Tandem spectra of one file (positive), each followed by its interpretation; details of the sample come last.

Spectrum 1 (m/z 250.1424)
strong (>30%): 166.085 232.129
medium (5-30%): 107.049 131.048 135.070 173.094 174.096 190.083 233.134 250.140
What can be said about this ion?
Ion formula C14H20NO3+; adduct and structure open. Likely class: Phenol ethers. (p = 1.00). RT 4.5 min.
Peak assignments: m/z 250.140 C14H20NO3+ (precursor); m/z 232.129 C14H18NO2+ loss of H2O; m/z 173.094 C12H13O+ loss of C2H7NO2; m/z 166.085 C9H12NO2+ loss of C5H8O; m/z 131.048 C9H7O+; m/z 107.049 C7H7O+

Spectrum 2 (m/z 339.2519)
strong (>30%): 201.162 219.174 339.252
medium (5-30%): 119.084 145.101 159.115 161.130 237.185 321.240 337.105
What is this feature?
Likely formula C20H34O4 ([M+H]+, ion C20H35O4+). (p = 0.91). RT 4.3 min.
Peak assignments: m/z 339.252 C20H35O4+ (precursor); m/z 321.240 C20H33O3+ loss of H2O; m/z 237.185 C15H25O2+; m/z 219.174 C15H23O+; m/z 161.130 C12H17+; m/z 159.115 C12H15+; m/z 145.101 C11H13+; m/z 119.084 C9H11+

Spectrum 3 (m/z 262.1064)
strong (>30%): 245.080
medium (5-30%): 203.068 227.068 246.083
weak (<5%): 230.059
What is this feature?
Ion formula C14H16NO4+; adduct and structure open. (p = 1.00). RT 3.9 min.
Peak assignments: m/z 245.080 C14H13O4+ loss of NH3; m/z 227.068 C14H11O3+ loss of H2O + NH3; m/z 203.068 C12H11O3+ loss of C2H5NO

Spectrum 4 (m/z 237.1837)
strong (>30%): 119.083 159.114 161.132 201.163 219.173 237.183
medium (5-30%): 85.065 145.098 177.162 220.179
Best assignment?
Ion formula C15H25O2+; adduct and structure open. (p = 1.00). RT 4.4 min.
Peak assignments: m/z 237.183 C15H25O2+ (precursor); m/z 219.173 C15H23O+ loss of H2O; m/z 201.163 C15H21+ loss of 2 H2O; m/z 177.162 C13H21+ loss of C2H4O2; m/z 161.132 C12H17+ loss of C3H8O2; m/z 119.083 C9H11+; m/z 85.065 C5H9O+

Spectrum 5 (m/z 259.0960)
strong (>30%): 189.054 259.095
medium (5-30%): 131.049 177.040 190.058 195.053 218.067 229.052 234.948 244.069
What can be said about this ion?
Likely formula C15H14O4 ([M+H]+, ion C15H15O4+). Likely class: Coumarins and derivatives. (p = 0.93). RT 4.3 min.
Peak assignments: m/z 259.095 C15H15O4+ (precursor); m/z 189.054 C11H9O3+ loss of C4H6O; m/z 131.049 C9H7O+

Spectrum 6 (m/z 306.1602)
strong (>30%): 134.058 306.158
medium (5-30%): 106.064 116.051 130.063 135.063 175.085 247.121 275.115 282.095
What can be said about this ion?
Likely formula C19H19N3O ([M+H]+, ion C19H20N3O+). (p = 0.96). RT 4.8 min.
Peak assignments: m/z 306.158 C19H20N3O+ (precursor); m/z 275.115 C18H15N2O+ loss of CH5N; m/z 247.121 C17H15N2+ loss of C2H5NO; m/z 175.085 C10H11N2O+; m/z 134.058 C8H8NO+; m/z 130.063 C9H8N+; m/z 106.064 C7H8N+

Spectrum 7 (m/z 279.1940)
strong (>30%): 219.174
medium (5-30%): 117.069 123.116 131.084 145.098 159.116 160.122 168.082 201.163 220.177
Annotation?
Ion formula C17H27O3+; adduct and structure open. (p = 1.00). RT 4.0 min.
Peak assignments: m/z 219.174 C15H23O+ loss of C2H4O2; m/z 201.163 C15H21+ loss of C2H6O3; m/z 159.116 C12H15+; m/z 131.084 C10H11+; m/z 123.116 C9H15+; m/z 117.069 C9H9+

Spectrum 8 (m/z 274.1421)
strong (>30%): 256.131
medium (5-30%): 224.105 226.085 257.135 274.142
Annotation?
Likely formula C16H19NO3 ([M+H]+, ion C16H20NO3+). Likely class: Quinolines and derivatives. (p = 0.99). RT 4.4 min.
Peak assignments: m/z 274.142 C16H20NO3+ (precursor); m/z 256.131 C16H18NO2+ loss of H2O; m/z 226.085 C14H12NO2+ loss of C2H8O; m/z 224.105 C15H14NO+ loss of CH6O2
Structure candidates for C16H19NO3 [M+H]+, most likely first: COc1c(C=CC(C)(C)O)c(=O)n(C)c2ccccc12 45%; other 55%

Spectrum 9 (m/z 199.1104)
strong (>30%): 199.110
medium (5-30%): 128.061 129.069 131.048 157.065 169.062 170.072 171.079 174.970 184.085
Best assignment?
Ion formula C14H15O+; adduct and structure open. (p = 1.00). RT 4.6 min.
Peak assignments: m/z 199.110 C14H15O+ (precursor); m/z 171.079 C12H11O+ loss of C2H4; m/z 169.062 C12H9O+ loss of C2H6; m/z 157.065 C11H9O+ loss of C3H6; m/z 131.048 C9H7O+ loss of C5H8; m/z 129.069 C10H9+ loss of C4H6O

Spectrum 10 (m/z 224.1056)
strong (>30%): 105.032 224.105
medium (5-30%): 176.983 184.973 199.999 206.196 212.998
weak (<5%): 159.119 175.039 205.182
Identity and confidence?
Ion formula C15H14NO+; adduct and structure open. (p = 0.92). RT 4.7 min.
Peak assignments: m/z 224.105 C15H14NO+ (precursor); m/z 105.032 C7H5O+

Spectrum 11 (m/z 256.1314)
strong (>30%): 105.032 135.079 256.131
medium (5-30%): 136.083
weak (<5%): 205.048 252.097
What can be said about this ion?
Ion formula C16H18NO2+; adduct and structure open. Likely class: Benzene and substituted derivatives. (p = 1.00). RT 4.6 min.
Peak assignments: m/z 256.131 C16H18NO2+ (precursor); m/z 135.079 C9H11O+; m/z 105.032 C7H5O+

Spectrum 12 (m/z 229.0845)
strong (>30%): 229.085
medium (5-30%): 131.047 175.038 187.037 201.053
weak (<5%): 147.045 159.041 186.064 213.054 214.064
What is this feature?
Ion formula C14H13O3+; adduct and structure open. (p = 1.00). RT 4.7 min.
Peak assignments: m/z 229.085 C14H13O3+ (precursor); m/z 213.054 C13H9O3+ loss of CH4; m/z 201.053 C12H9O3+ loss of C2H4; m/z 187.037 C11H7O3+ loss of C3H6; m/z 175.038 C10H7O3+ loss of C4H6; m/z 159.041 C10H7O2+ loss of C4H6O; m/z 131.047 C9H7O+ loss of C5H6O2

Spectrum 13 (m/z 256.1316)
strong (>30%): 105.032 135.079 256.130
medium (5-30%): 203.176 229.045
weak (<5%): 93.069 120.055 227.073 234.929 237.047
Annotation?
Ion formula C16H18NO2+; adduct and structure open. (p = 1.00). RT 4.6 min.
Peak assignments: m/z 256.130 C16H18NO2+ (precursor); m/z 135.079 C9H11O+; m/z 105.032 C7H5O+; m/z 93.069 C7H9+

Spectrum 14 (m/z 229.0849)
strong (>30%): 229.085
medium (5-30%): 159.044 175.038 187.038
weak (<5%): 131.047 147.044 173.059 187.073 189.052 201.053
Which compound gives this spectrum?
Ion formula C14H13O3+; adduct and structure open. (p = 1.00). RT 4.7 min.
Peak assignments: m/z 229.085 C14H13O3+ (precursor); m/z 201.053 C12H9O3+ loss of C2H4; m/z 189.052 C11H9O3+ loss of C3H4; m/z 187.073 C12H11O2+ loss of C2H2O; m/z 187.038 C11H7O3+ loss of C3H6; m/z 175.038 C10H7O3+ loss of C4H6; m/z 173.059 C11H9O2+ loss of C3H4O; m/z 159.044 C10H7O2+ loss of C4H6O; m/z 131.047 C9H7O+ loss of C5H6O2

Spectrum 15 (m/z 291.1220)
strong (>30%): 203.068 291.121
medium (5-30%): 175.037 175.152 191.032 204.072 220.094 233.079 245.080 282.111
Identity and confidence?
Likely formula C16H18O5 ([M+H]+, ion C16H19O5+). (p = 0.95). RT 4.0 min.
Peak assignments: m/z 291.121 C16H19O5+ (precursor); m/z 245.080 C14H13O4+ loss of C2H6O; m/z 233.079 C13H13O4+ loss of C3H6O; m/z 203.068 C12H11O3+ loss of C4H8O2; m/z 191.032 C10H7O4+; m/z 175.037 C10H7O3+
Structure candidates for C16H18O5 [M+H]+, most likely first: CCOC1c2c(ccc3ccc(=O)oc23)OC(C)(C)C1O 44%; other 56%

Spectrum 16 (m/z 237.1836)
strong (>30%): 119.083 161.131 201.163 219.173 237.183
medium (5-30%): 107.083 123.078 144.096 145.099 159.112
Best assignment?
Ion formula C15H25O2+; adduct and structure open. (p = 0.99). RT 4.4 min.
Peak assignments: m/z 237.183 C15H25O2+ (precursor); m/z 219.173 C15H23O+ loss of H2O; m/z 201.163 C15H21+ loss of 2 H2O; m/z 161.131 C12H17+ loss of C3H8O2; m/z 123.078 C8H11O+; m/z 119.083 C9H11+; m/z 107.083 C8H11+

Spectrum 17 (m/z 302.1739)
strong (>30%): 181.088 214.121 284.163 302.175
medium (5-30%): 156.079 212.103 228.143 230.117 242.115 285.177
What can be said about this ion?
Likely formula C18H23NO3 ([M+H]+, ion C18H24NO3+). (p = 0.91). RT 4.5 min.
Peak assignments: m/z 302.175 C18H24NO3+ (precursor); m/z 284.163 C18H22NO2+ loss of H2O; m/z 242.115 C15H16NO2+ loss of C3H8O; m/z 230.117 C14H16NO2+ loss of C4H8O; m/z 214.121 C14H16NO+ loss of C4H8O2; m/z 156.079 C11H10N+

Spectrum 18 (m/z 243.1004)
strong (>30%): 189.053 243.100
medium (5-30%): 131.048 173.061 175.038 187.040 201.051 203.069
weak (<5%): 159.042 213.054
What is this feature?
Ion formula C15H15O3+; adduct and structure open. (p = 1.00). RT 3.9 min.
Peak assignments: m/z 243.100 C15H15O3+ (precursor); m/z 213.054 C13H9O3+ loss of C2H6; m/z 203.069 C12H11O3+ loss of C3H4; m/z 201.051 C12H9O3+ loss of C3H6; m/z 189.053 C11H9O3+ loss of C4H6; m/z 175.038 C10H7O3+ loss of C5H8; m/z 159.042 C10H7O2+ loss of C5H8O; m/z 131.048 C9H7O+

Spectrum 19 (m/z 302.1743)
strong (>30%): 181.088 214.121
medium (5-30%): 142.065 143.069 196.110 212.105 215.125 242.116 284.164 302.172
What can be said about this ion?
Likely formula C18H23NO3 ([M+H]+, ion C18H24NO3+). (p = 0.91). RT 4.5 min.
Peak assignments: m/z 302.172 C18H24NO3+ (precursor); m/z 284.164 C18H22NO2+ loss of H2O; m/z 242.116 C15H16NO2+ loss of C3H8O; m/z 214.121 C14H16NO+ loss of C4H8O2; m/z 212.105 C14H14NO+ loss of C4H10O2; m/z 196.110 C14H14N+; m/z 142.065 C10H8N+

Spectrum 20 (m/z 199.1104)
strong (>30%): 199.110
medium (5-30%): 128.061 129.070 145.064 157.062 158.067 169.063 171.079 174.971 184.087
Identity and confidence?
Ion formula C14H15O+; adduct and structure open. (p = 1.00). RT 4.6 min.
Peak assignments: m/z 199.110 C14H15O+ (precursor); m/z 171.079 C12H11O+ loss of C2H4; m/z 169.063 C12H9O+ loss of C2H6; m/z 157.062 C11H9O+ loss of C3H6; m/z 145.064 C10H9O+ loss of C4H6; m/z 129.070 C10H9+ loss of C4H6O

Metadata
Species: Citrus sinensis
MS platform: maXis 4G
Preparation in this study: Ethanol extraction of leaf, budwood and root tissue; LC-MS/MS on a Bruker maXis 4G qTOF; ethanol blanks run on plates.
Sample: material: Leaf; setting: orchard grove; strain: Parson Brown scion; genotype: rootstock Sour Orange; extract: ethanol; disease rating: 2.5; health: Survivor
Project: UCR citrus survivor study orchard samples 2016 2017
